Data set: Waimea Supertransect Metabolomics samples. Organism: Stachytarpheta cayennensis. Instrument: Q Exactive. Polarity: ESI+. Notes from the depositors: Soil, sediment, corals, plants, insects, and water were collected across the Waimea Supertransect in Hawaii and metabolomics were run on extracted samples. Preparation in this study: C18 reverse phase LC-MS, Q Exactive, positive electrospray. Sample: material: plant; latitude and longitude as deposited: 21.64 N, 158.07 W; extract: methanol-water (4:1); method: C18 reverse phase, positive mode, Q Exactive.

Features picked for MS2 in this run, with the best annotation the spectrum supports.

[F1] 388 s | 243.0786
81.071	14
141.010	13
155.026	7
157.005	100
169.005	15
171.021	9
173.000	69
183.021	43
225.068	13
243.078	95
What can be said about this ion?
Likely formula C12H15ClO3 ([M+H]+, ion C12H16ClO3+).
Peak assignments: m/z 243.078 C12H16ClO3+ (precursor) | m/z 225.068 C12H14ClO2+ (loss of H2O) | m/z 183.021 C9H8ClO2+ (loss of C3H8O) | m/z 173.000 C7H6ClO3+ (loss of C5H10) | m/z 171.021 C8H8ClO2+ (loss of C4H8O) | m/z 169.005 C8H6ClO2+ (loss of C4H10O) | m/z 157.005 C7H6ClO2+ (loss of C5H10O) | m/z 155.026 C8H8ClO+ (loss of C4H8O2) | m/z 141.010 C7H6ClO+ | m/z 81.071 C6H9+

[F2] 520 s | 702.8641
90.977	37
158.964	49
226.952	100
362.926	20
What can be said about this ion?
Unknown.

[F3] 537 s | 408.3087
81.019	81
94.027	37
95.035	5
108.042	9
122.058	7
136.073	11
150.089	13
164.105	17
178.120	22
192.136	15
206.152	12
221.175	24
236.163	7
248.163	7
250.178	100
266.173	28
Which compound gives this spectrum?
No annotation.

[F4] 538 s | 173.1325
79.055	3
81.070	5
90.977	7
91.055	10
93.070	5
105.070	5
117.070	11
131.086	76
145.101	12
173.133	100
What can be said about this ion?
Composition C13H17+; not identified further.
Peak assignments: m/z 173.133 C13H17+ (precursor) | m/z 145.101 C11H13+ (loss of C2H4) | m/z 131.086 C10H11+ (loss of C3H6) | m/z 117.070 C9H9+ (loss of C4H8) | m/z 105.070 C8H9+ (loss of C5H8) | m/z 93.070 C7H9+ (loss of C6H8) | m/z 91.055 C7H7+ (loss of C6H10) | m/z 81.070 C6H9+ (loss of C7H8) | m/z 79.055 C6H7+ (loss of C7H10)
